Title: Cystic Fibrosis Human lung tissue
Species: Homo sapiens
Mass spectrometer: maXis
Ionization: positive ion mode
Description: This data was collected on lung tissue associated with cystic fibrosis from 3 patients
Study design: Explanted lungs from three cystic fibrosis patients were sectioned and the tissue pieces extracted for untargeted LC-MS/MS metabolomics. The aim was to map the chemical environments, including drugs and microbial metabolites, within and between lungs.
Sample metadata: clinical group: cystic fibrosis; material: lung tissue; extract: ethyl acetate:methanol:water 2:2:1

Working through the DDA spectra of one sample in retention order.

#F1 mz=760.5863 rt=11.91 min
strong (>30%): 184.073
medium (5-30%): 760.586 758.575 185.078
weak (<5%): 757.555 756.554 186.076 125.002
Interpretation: Lipid: PC 34:1 (C42H82NO8P, [M+H]+).

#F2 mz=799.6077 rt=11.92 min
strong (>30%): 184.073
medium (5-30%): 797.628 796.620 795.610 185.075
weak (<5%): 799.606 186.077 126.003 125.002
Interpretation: No confident match or formula.

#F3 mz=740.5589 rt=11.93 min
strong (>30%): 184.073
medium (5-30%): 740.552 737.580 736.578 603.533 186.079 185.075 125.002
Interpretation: [M+H]+ of PC O-34:4, C42H78NO7P (rule-based lipid annotation).
Fragment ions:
  603.533 C39H71O4+
  740.552 precursor

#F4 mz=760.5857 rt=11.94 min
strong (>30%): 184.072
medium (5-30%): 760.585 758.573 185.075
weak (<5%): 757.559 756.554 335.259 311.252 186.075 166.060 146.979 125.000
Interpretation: Likely formula C42H82NO8P ([M+H]+, ion C42H83NO8P+).

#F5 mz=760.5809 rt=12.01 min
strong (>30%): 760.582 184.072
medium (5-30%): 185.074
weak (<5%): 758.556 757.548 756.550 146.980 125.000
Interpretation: Likely formula C42H82NO8P ([M+H]+, ion C42H83NO8P+). Class: Glycerophospholipids.

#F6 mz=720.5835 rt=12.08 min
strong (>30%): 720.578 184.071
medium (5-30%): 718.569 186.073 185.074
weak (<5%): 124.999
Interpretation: Level 3: PC O-32:0 | C40H82NO7P | [M+H]+.

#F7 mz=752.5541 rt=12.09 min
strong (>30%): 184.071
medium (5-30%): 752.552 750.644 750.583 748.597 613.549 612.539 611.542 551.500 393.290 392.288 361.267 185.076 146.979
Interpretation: Composition C43H79NO7P+; not identified further. Class: Glycerophospholipids.
Fragment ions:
  392.288 C20H43NO4P+
  551.500 C35H67O4+
  611.542 C41H71O3+
  752.552 precursor

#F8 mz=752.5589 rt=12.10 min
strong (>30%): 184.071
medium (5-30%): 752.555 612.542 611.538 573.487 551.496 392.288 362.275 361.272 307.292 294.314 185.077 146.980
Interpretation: Composition C43H79NO7P+; not identified further.
Fragment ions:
  294.314 C20H40N+
  361.272 C23H37O3+
  392.288 C20H43NO4P+
  573.487 C37H65O4+
  611.538 C41H71O3+
  612.542 C37H75NO3P+
  752.555 precursor

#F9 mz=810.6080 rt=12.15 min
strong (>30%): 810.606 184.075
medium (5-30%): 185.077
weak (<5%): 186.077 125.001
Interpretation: Likely formula C46H84NO8P ([M+H]+, ion C46H85NO8P+).

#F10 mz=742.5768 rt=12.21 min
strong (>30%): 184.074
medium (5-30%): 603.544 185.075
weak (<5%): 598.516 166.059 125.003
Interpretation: Likely formula C42H80NO7P ([M+H]+, ion C42H81NO7P+).
Fragment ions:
  603.544 C36H76O4P+

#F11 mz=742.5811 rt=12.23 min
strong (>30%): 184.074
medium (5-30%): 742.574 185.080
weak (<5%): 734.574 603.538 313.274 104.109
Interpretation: Likely formula C42H80NO7P ([M+H]+, ion C42H81NO7P+).

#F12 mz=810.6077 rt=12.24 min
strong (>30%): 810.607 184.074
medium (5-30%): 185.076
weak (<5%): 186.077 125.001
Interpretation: Likely formula C46H84NO8P ([M+H]+, ion C46H85NO8P+).

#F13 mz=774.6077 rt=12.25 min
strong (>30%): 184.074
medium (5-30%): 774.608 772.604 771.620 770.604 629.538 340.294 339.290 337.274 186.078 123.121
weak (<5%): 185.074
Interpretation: No annotation.

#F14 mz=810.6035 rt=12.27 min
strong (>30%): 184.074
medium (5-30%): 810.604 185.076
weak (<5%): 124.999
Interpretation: Likely formula C46H84NO8P ([M+H]+, ion C46H85NO8P+). Class: Glycerophospholipids.

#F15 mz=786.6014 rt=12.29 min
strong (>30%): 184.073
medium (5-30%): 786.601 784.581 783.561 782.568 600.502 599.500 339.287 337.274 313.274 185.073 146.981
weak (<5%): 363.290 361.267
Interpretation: Composition C44H85NO8P+; not identified further. Class: Glycerophospholipids.
Fragment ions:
  313.274 C19H37O3+
  337.274 C21H37O3+
  339.287 C21H39O3+
  786.601 precursor

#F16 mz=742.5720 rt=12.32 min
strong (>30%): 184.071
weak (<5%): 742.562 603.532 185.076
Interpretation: Composition C40H82NNaO7P+; not identified further. This ion alone may not settle the call.

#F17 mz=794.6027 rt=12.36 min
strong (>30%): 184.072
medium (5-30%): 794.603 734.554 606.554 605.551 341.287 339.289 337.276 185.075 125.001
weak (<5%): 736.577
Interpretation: ether phosphatidylcholine; PC O-38:5; C46H84NO7P; [M+H]+.
Fragment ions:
  339.289 C21H39O3+
  605.551 C39H73O4+
  734.554 C43H77NO6P+ (C3H8O lost)
  794.603 precursor

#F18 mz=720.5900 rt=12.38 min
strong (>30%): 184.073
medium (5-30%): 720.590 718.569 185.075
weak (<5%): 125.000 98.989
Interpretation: Level 3: PC O-32:0 | C40H82NO7P | [M+H]+.

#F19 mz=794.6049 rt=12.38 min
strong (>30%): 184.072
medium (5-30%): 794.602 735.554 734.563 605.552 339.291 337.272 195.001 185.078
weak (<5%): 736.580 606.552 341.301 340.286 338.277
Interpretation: ether phosphatidylcholine; PC O-38:5; C46H84NO7P; [M+H]+.
Fragment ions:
  337.272 C21H37O3+
  605.552 C39H73O4+
  794.602 precursor

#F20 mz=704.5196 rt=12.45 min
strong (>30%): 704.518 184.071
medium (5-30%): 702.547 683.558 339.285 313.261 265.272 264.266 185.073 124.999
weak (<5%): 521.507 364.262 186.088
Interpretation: [M+H]+ of PC 30:1, C38H74NO8P (rule-based lipid annotation).
Fragment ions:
  186.088 C5H17NO4P+
  264.266 C18H34N+
  339.285 C21H39O3+
  704.518 precursor

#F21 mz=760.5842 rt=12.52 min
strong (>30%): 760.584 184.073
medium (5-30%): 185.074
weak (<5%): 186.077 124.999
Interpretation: Likely formula C42H82NO8P ([M+H]+, ion C42H83NO8P+). Class: Glycerophospholipids.

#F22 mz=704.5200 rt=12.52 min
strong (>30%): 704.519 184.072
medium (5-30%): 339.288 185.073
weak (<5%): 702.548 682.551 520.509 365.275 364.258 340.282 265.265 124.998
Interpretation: Fragments are those of a phosphatidylcholine. Mass fits PC 30:1, C38H74NO8P, as [M+H]+.
Fragment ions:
  339.288 C21H39O3+
  704.519 precursor

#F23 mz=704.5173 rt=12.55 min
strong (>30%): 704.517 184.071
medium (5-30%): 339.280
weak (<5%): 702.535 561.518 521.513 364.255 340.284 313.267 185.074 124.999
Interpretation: PC 30:1, C38H74NO8P, [M+H]+; phosphatidylcholine by its class-specific fragments.

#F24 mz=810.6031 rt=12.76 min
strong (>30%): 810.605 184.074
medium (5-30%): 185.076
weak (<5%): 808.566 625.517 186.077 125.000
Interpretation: Likely formula C46H84NO8P ([M+H]+, ion C46H85NO8P+). Class: Glycerophospholipids.

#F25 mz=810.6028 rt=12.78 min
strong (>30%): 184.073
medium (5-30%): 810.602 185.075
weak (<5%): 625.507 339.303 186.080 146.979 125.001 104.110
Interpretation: Likely formula C46H84NO8P ([M+H]+, ion C46H85NO8P+).

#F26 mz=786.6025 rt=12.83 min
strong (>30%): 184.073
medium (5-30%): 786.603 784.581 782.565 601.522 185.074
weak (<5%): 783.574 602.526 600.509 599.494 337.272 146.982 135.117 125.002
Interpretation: Composition C44H85NO8P+; not identified further.
Fragment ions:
  601.522 C39H69O4+
  786.603 precursor

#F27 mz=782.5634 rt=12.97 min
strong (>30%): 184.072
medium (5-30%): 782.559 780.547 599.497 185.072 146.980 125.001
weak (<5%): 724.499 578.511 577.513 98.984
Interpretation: Composition C42H82NNaO8P+; not identified further. This ion alone may not settle the call.
Fragment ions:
  146.980 C2H5NaO4P+
  782.559 precursor

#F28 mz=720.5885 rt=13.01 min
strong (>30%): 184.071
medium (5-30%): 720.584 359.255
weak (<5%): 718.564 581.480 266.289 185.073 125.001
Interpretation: Lipid: PC O-32:0 (C40H82NO7P, [M+H]+).
Fragment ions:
  359.255 C23H35O3+
  720.584 precursor

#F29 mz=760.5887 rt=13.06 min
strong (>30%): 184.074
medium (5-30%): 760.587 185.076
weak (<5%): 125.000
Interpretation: Likely formula C42H82NO8P ([M+H]+, ion C42H83NO8P+).

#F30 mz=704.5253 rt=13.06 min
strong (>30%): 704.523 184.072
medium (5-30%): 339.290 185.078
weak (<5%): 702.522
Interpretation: [M+H]+ of PC 30:1, C38H74NO8P.
Fragment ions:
  339.290 C21H39O3+
  704.523 precursor
